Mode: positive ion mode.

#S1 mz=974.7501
# abundant [>33%]
632.633 [C42H82NO2+]	914.668	956.733	974.743 [C54H104NO13+ precursor]
# less abundant [8-33%]
614.618	650.643
# low abundance [<8%]
264.267	602.613	657.517	794.695	837.669	838.687
-> Tentative: Hex2Cer 18:1;O2/24:0 (C54H103NO13, [M+H]+). Double-bond positions are not determined. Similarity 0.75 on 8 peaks. RT 8.1 min.

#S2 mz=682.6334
# abundant [>33%]
88.112 [C5H14N+]	577.566	664.625 [C42H82NO4+ (H2O lost)]	665.459
# less abundant [8-33%]
88.076 [C4H10NO+]	89.114	265.267	553.339	583.573	595.580	646.589 [C42H78O4+•]	646.622
# low abundance [<8%]
264.266	282.278 [C18H36NO+]	552.317	576.556	595.602 [C39H79O3+ (C3H5NO2 lost)]	609.392	646.647	664.586
-> Likely formula C42H83NO5 ([M+H]+, ion C42H84NO5+). Estimated probability 0.91. RT 7.9 min.

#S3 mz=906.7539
# abundant [>33%]
906.752 [C58H100NO6+ precursor]
# less abundant [8-33%]
587.501 [C38H67O4+]	824.680 [C52H90NO6+ (C6H10 lost)]
# low abundance [<8%]
267.211 [C20H27+]	285.219	325.273 [C20H37O3+]	337.271	559.474 [C36H63O4+]	561.489 [C36H65O4+]	573.493	585.488 [C38H65O4+]	597.491 [C39H65O4+]	599.502 [C39H67O4+]	601.522	609.487 [C40H65O4+]	611.502 [C40H67O4+]	621.486 [C41H65O4+]	623.501 [C41H67O4+]	635.508	647.506 [C43H67O4+]	649.522 [C43H69O4+]	651.544	823.671	871.716 [C58H95O5+ (H2O + NH3 lost)]	874.704	888.814	889.728 [C58H97O6+ (NH3 lost)]
-> The ion is C58H100NO6+. Estimated probability 0.99. RT 9.9 min.

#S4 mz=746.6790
# abundant [>33%]
746.678 [C51H88NO2+ precursor]
# less abundant [8-33%]
100.112 [C6H14N+]	369.349
# low abundance [<8%]
55.059	74.100	83.086 [C6H11+]	102.128 [C6H16N+]	184.076 [C12H10NO+]	317.179	318.179	320.198	370.356	605.555	729.505	729.675
-> The ion is best explained as C51H88NO2+. RT 10.5 min.

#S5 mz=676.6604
# abundant [>33%]
658.649 [C44H84NO2+ (H2O lost)]
# less abundant [8-33%]
264.268 [C18H34N+]	292.299 [C20H38N+]	640.637 [C44H82NO+ (2 H2O lost)]
# low abundance [<8%]
616.176
-> The ion is C44H86NO3+. Estimated probability 0.99. RT 8.9 min.

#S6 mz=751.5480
# abundant [>33%]
579.533 [C37H71O4+]	751.544 [C40H80O10P+ precursor]
# less abundant [8-33%]
184.074	610.525
-> The ion is C40H80O10P+. Estimated probability 1.00. RT 6.4 min.

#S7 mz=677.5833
# abundant [>33%]
579.532 [C37H71O4+ (C4H6N2O lost)]	677.583 [C41H77N2O5+ precursor]
# less abundant [8-33%]
59.063
# low abundance [<8%]
617.156	617.184
-> The ion is C41H77N2O5+. Another ion of the same compound would help confirm this. Estimated probability 0.92. RT 7.6 min.

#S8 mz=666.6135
# abundant [>33%]
369.351 [C27H45+]	666.617 [C45H80NO2+ precursor]
# low abundance [<8%]
631.534
-> Likely formula C45H76O2 ([M+NH4]+, ion C45H80NO2+). Estimated probability 0.99. RT 13.5 min.

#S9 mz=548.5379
# abundant [>33%]
548.540 [C36H70NO2+ precursor]
# less abundant [8-33%]
236.237 [C16H30N+]	264.268 [C18H34N+]	530.529 [C36H68NO+ (H2O lost)]
# low abundance [<8%]
224.239 [C15H30N+]	252.267 [C17H34N+]	254.246	282.277	419.345	475.412	518.528 [C35H68NO+ (CH2O lost)]
-> The ion is C36H70NO2+. Class: Sphingolipids. Estimated probability 1.00. RT 7.4 min.

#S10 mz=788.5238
# abundant [>33%]
184.073 [C5H15NO4P+]	603.536 [C39H71O4+]	647.504 [C43H67O4+]	730.597
# less abundant [8-33%]
361.276 [C23H37O3+]
# low abundance [<8%]
599.504 [C39H67O4+]	605.507 [C38H70O3P+]	729.493
-> The ion is C45H75NO8P+. Estimated probability 0.90. RT 5.9 min.

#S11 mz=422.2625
# abundant [>33%]
331.165	405.239 [C20H34N2NaO5+ (NH3 lost)]
# less abundant [8-33%]
129.018 [C5H5O4+]	130.021	131.022 [C5H4N2NaO+]	139.003	140.006	157.012 [C4H3N3O4+•]	158.016	159.019	185.080 [C9H13O4+]	186.084 [C5H13N3NaO3+]	187.085	219.040	259.153 [C13H23O5+]	260.157 [C9H23N3NaO4+]	261.160	275.103	330.161	363.227
# low abundance [<8%]
111.008 [C5H3O3+]	141.007	213.073 [C8H14NaO5+]	214.079 [C6H13N3NaO4+]	215.080	217.034	218.037	271.145	274.103	329.158	362.227	422.268
-> Formula C20H37N3O5 ([M+Na]+), rings plus double bonds: 4. No structure assigned. RT 1.4 min.

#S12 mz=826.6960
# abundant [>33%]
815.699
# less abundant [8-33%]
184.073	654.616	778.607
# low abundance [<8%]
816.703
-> Not annotated. RT 8.2 min.

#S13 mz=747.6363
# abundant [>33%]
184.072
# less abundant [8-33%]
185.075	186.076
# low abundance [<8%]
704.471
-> [M+H]+ of SM 37:0;O2, C42H87N2O6P (rule-based lipid annotation). RT 6.7 min.

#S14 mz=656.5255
# abundant [>33%]
639.498 [C41H67O5+ (NH3 lost)]	656.524 [C41H70NO5+ precursor]
# less abundant [8-33%]
311.257 [C19H35O3+]	335.257 [C21H35O3+]	337.274 [C21H37O3+]	361.273 [C23H37O3+]	591.368	621.488 [C41H65O4+ (H2O + NH3 lost)]
# low abundance [<8%]
145.101 [C11H13+]	187.150	189.168	201.164 [C15H21+]	243.211 [C18H27+]	267.209 [C20H27+]	269.230	285.226	287.240	309.046	337.082	359.259 [C23H35O3+]	385.275 [C25H37O3+]	579.340	621.415	621.438	639.424
-> Level 3: DG 38:7 | C41H66O5 | [M+NH4]+. RT 6.9 min.

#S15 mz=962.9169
# abundant [>33%]
962.909 [C61H120NO6+ precursor]
# less abundant [8-33%]
577.518 [C37H69O4+]	663.627 [C43H83O4+]	689.643 [C45H85O4+]
# low abundance [<8%]
549.484	605.553 [C39H73O4+]	661.613 [C43H81O4+]	691.660 [C45H87O4+]	877.725	880.741	927.791
-> Ion formula probably C61H120NO6+. RT 11.5 min.

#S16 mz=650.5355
# abundant [>33%]
339.290 [C21H39O3+]	615.499 [C39H67O5+ (H2O + NH3 lost)]	650.537 [C39H72NO6+ precursor]
# less abundant [8-33%]
633.512 [C39H69O6+ (NH3 lost)]
-> Ion formula probably C39H72NO6+. Another ion of the same compound would help confirm this. Estimated probability 0.82. RT 6.9 min.

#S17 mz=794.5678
# abundant [>33%]
184.073 [C5H15NO4P+]	653.550 [C43H73O4+]
-> The ion is C45H81NO8P+. Estimated probability 0.98. RT 7.0 min.

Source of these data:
Source: Homo sapiens
Material: plasma
Clinical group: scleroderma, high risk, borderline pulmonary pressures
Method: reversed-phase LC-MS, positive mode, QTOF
Treatment: peak exercise
Data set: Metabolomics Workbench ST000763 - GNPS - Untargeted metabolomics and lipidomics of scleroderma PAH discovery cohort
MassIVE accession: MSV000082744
